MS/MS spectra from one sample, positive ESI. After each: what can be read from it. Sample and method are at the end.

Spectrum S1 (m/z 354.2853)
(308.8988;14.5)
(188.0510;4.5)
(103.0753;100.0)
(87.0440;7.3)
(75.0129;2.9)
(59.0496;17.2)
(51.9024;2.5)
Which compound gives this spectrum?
Ion C17H40NO6+, likely [M+NH4]+ of C17H36O6; structure open. Class: Organooxygen compounds. Eluted at 5.6 min.
Peaks: 103.0753 = C5H11O2+; 87.0440 = C4H7O2+; 59.0496 = C3H7O+
Possible structures for C17H36O6 [M+NH4]+ (probability): CCCCOCCOCCOCOCCOCCOCCCC 28%; other 72%

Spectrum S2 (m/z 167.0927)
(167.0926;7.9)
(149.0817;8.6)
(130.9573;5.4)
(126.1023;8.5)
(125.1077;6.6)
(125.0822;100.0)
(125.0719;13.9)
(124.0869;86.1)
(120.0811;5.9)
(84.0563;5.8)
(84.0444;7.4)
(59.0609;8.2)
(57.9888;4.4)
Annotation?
Composition C7H11N4O+; not identified further. Eluted at 11.7 min.
Peaks: 167.0926 = C7H11N4O+ precursor; 149.0817 = C7H9N4+ loss of H2O; 125.0822 = C5H9N4+ loss of C2H2O; 124.0869 = C6H10N3+ loss of HNCO; 84.0563 = C3H6N3+ loss of C4H5NO; 84.0444 = C4H6NO+ loss of C3H5N3; 59.0609 = C2H7N2+

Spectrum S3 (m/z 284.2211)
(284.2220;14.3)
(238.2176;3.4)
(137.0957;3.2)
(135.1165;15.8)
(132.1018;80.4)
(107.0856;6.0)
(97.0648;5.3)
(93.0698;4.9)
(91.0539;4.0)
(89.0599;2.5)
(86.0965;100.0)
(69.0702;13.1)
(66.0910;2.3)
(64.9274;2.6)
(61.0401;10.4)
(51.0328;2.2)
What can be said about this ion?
Ion C16H30NO3+, likely [M+H]+ of C16H29NO3; structure open. Eluted at 5.7 min.
Peaks: 284.2220 = C16H30NO3+ precursor; 135.1165 = C10H15+; 132.1018 = C6H14NO2+; 107.0856 = C8H11+; 97.0648 = C6H9O+; 93.0698 = C7H9+; 86.0965 = C5H12N+; 69.0702 = C5H9+

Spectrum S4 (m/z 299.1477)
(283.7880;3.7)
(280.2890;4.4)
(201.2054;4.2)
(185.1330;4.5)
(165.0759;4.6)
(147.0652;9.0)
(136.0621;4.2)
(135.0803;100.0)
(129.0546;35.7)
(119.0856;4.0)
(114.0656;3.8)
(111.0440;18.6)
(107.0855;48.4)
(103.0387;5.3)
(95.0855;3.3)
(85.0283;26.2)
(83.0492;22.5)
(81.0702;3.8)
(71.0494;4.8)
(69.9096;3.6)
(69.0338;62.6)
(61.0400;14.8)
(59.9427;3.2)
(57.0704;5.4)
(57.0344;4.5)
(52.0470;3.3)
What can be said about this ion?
Ion C15H23O6+, likely [M+H]+ of C15H22O6; structure open. Eluted at 5.5 min.
Peaks: 185.1330 = C14H17+; 165.0759 = C6H13O5+; 147.0652 = C6H11O4+; 135.0803 = C9H11O+; 129.0546 = C6H9O3+; 111.0440 = C6H7O2+; 107.0855 = C8H11+; 103.0387 = C4H7O3+; 85.0283 = C4H5O2+; 83.0492 = C5H7O+; 71.0494 = C4H7O+; 69.0338 = C4H5O+; 57.0704 = C4H9+; 57.0344 = C3H5O+
Possible structures for C15H22O6 [M+H]+ (probability): Cc1ccc(C2OCC(O)C(C(O)C(O)CO)O2)cc1C 14%; Cc1ccc(C2OC(CO)C(O)C(C(O)CO)O2)cc1C 11%; Cc1ccc(C2OCC(O)C(C(O)C(O)CO)O2)c(C)c1 5%; other 70%

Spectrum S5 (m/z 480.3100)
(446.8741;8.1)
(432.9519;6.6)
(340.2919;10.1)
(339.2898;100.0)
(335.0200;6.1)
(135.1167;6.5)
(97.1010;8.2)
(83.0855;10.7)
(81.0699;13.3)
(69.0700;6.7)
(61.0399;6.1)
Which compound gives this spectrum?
LPE 18:1, C23H46NO7P, [M+H]+; lysophosphatidylethanolamine by its class-specific fragments. Eluted at 6.2 min.
Peaks: 339.2898 = C21H39O3+; 135.1167 = C10H15+; 97.1010 = C7H13+; 83.0855 = C6H11+; 81.0699 = C6H9+; 69.0700 = C5H9+

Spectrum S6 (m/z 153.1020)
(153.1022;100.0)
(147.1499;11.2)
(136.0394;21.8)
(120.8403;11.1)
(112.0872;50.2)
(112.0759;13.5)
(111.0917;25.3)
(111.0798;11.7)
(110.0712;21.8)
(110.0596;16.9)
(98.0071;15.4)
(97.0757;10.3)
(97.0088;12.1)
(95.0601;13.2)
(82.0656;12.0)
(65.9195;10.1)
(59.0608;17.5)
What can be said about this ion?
Composition C8H13N2O+; not identified further. Another ion of the same compound would help confirm this. Eluted at 11.7 min.
Peaks: 153.1022 = C8H13N2O+ precursor; 112.0759 = C6H10NO+ loss of C2H3N; 111.0917 = C6H11N2+ loss of C2H2O; 111.0798 = C7H11O+ loss of CH2N2; 110.0596 = C6H8NO+ loss of C2H5N; 97.0757 = C5H9N2+ loss of C3H4O; 95.0601 = C5H7N2+ loss of C3H6O; 82.0656 = C5H8N+ loss of C3H5NO; 59.0608 = C2H7N2+ loss of C6H6O

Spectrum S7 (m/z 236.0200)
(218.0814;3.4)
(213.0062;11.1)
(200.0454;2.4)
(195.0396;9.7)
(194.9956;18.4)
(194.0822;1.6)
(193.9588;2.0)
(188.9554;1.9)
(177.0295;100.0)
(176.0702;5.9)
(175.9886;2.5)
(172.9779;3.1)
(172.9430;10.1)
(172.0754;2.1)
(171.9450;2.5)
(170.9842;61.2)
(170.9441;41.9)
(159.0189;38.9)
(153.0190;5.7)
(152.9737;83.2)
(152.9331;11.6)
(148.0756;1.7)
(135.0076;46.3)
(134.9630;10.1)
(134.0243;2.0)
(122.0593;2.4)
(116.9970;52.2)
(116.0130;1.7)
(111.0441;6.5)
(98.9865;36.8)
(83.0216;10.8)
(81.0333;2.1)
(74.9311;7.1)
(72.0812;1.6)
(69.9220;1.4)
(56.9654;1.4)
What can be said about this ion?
Unassigned. Eluted at 6.1 min.

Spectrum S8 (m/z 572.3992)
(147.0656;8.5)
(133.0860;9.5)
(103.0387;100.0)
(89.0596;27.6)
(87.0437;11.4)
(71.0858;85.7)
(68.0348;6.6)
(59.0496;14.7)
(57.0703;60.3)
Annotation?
Ion C27H58NO11+, likely [M+NH4]+ of C27H54O11; structure open. Eluted at 5.9 min.
Peaks: 147.0656 = C6H11O4+; 133.0860 = C6H13O3+; 103.0387 = C4H7O3+; 89.0596 = C4H9O2+; 87.0437 = C4H7O2+; 71.0858 = C5H11+; 59.0496 = C3H7O+; 57.0703 = C4H9+
Possible structures for C27H54O11 [M+NH4]+ (probability): CCCCCCCCCOCCOCCOCCOCCOCCOCCOCCOCCOCC(=O)O (in silico) 21%; other 79%

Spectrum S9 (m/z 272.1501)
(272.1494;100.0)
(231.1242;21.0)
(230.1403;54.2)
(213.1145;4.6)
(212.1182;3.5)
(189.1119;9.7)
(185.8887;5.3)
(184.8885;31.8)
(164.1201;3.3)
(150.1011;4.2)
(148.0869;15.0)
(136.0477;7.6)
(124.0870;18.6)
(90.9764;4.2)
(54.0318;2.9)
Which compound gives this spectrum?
Composition C14H18N5O+; not identified further. Another ion of the same compound would help confirm this. Eluted at 11.8 min.
Peaks: 272.1494 = C14H18N5O+ precursor; 231.1242 = C12H15N4O+ loss of C2H3N; 230.1403 = C12H16N5+ loss of C2H2O; 212.1182 = C13H14N3+ loss of CH4N2O; 148.0869 = C8H10N3+; 124.0870 = C6H10N3+

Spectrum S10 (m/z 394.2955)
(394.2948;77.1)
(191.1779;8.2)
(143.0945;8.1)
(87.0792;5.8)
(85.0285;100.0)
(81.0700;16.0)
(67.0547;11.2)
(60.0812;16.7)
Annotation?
Composition C23H40NO4+; not identified further. Eluted at 5.6 min.
Peaks: 394.2948 = C23H40NO4+ precursor; 85.0285 = C4H5O2+; 81.0700 = C6H9+; 67.0547 = C5H7+; 60.0812 = C3H10N+

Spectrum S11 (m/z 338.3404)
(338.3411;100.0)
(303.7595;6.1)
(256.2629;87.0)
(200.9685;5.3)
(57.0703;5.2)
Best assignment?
Composition C22H44NO+; not identified further. Eluted at 8.8 min.
Peaks: 338.3411 = C22H44NO+ precursor; 256.2629 = C16H34NO+ loss of C6H10; 57.0703 = C4H9+
Possible structures for C22H43NO [M+H]+ (probability): N-cyclohexylhexadecanamide, CCCCCCCCCCCCCCCC(=O)NC1CCCCC1 40%; other 60%

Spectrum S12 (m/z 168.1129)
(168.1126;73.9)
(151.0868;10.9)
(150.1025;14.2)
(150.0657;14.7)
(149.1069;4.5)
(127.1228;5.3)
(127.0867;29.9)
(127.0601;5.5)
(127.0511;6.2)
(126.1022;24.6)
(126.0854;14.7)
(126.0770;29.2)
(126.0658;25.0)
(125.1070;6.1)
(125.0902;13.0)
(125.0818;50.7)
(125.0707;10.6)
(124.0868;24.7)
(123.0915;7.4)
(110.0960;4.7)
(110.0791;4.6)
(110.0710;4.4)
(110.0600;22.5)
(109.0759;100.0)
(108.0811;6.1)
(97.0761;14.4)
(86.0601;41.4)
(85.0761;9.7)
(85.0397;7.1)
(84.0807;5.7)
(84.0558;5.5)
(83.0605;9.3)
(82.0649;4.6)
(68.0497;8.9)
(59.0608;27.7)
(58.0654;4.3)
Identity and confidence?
Composition C8H14N3O+; not identified further. Eluted at 11.8 min.
Peaks: 168.1126 = C8H14N3O+ precursor; 151.0868 = C8H11N2O+ loss of NH3; 150.1025 = C8H12N3+ loss of H2O; 127.0867 = C6H11N2O+ loss of C2H3N; 126.1022 = C6H12N3+ loss of C2H2O; 126.0658 = C5H8N3O+ loss of C3H6; 125.1070 = C7H13N2+ loss of HNCO; 125.0707 = C6H9N2O+ loss of C2H5N; 124.0868 = C6H10N3+ loss of C2H4O; 123.0915 = C7H11N2+ loss of CH3NO; 110.0960 = C7H12N+ loss of CH2N2O; 110.0710 = C5H8N3+ loss of C3H6O; 110.0600 = C6H8NO+ loss of C2H6N2; 109.0759 = C6H9N2+ loss of C2H5NO; 108.0811 = C7H10N+ loss of CH4N2O; 97.0761 = C5H9N2+ loss of C3H5NO; 86.0601 = C4H8NO+ loss of C4H6N2; 85.0761 = C4H9N2+ loss of C4H5NO; 85.0397 = C3H5N2O+ loss of C5H9N; 84.0807 = C5H10N+ loss of C3H4N2O; 84.0558 = C3H6N3+ loss of C5H8O; 83.0605 = C4H7N2+ loss of C4H7NO; 82.0649 = C5H8N+ loss of C3H6N2O; 68.0497 = C4H6N+; 59.0608 = C2H7N2+; 58.0654 = C3H8N+

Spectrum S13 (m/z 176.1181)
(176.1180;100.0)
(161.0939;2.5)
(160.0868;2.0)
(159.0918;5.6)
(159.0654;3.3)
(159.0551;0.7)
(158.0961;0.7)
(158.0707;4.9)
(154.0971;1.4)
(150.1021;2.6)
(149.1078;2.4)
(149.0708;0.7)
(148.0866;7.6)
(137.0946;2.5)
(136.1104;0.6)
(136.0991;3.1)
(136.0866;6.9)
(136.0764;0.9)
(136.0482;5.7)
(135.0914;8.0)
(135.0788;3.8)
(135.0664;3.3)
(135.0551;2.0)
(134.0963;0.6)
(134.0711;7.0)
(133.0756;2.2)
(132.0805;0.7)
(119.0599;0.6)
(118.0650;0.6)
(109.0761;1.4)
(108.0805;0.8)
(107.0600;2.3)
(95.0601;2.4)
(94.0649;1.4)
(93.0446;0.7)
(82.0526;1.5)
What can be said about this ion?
Composition C10H14N3+; not identified further. Eluted at 11.7 min.
Peaks: 176.1180 = C10H14N3+ precursor; 161.0939 = C9H11N3+•; 160.0868 = C9H10N3+ loss of CH4; 159.0918 = C10H11N2+ loss of NH3; 150.1021 = C8H12N3+ loss of C2H2; 149.1078 = C9H13N2+ loss of HCN; 148.0866 = C8H10N3+ loss of C2H4; 137.0946 = C7H11N3+•; 136.0991 = C8H12N2+•; 136.0866 = C7H10N3+ loss of C3H4; 135.0914 = C8H11N2+ loss of C2H3N; 135.0788 = C7H9N3+•; 134.0963 = C9H12N+ loss of CH2N2; 134.0711 = C7H8N3+ loss of C3H6; 133.0756 = C8H9N2+ loss of C2H5N; 132.0805 = C9H10N+ loss of CH4N2; 119.0599 = C7H7N2+ loss of C3H7N; 118.0650 = C8H8N+ loss of C2H6N2; 109.0761 = C6H9N2+ loss of C4H5N; 108.0805 = C7H10N+ loss of C3H4N2; 107.0600 = C6H7N2+ loss of C4H7N; 95.0601 = C5H7N2+ loss of C5H7N; 94.0649 = C6H8N+ loss of C4H6N2; 93.0446 = C5H5N2+ loss of C5H9N

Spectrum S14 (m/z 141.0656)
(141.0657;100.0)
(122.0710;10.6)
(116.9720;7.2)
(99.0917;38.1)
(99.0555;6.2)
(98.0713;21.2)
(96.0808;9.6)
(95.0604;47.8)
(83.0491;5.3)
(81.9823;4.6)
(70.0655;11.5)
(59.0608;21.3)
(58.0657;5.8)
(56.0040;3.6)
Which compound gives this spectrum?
Ion C6H9N2O2+, likely [M+H]+ of C6H8N2O2; structure open. Eluted at 11.3 min.
Peaks: 141.0657 = C6H9N2O2+ precursor; 99.0555 = C4H7N2O+ loss of C2H2O; 95.0604 = C5H7N2+ loss of CH2O2; 83.0491 = C5H7O+ loss of CH2N2O; 70.0655 = C4H8N+ loss of C2HNO2; 59.0608 = C2H7N2+ loss of C4H2O2; 58.0657 = C3H8N+ loss of C3HNO2
Possible structures for C6H8N2O2 [M+H]+ (probability): Methylimidazoleacetic acid, Cn1cnc(CC(=O)O)c1 45%; imidazole propionate, O=C(O)CCc1c[nH]cn1 8%; other 47%

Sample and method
Organism or sample type: Homo sapiens
Mass spectrometer: Q Exactive
Preparation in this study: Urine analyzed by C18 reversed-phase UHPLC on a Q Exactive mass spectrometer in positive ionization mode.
Method: C18 RP-UHPLC positive mode, Q Exactive
Material: urine
Clinical group: healthy
Data set: SEED Grants - - Urine
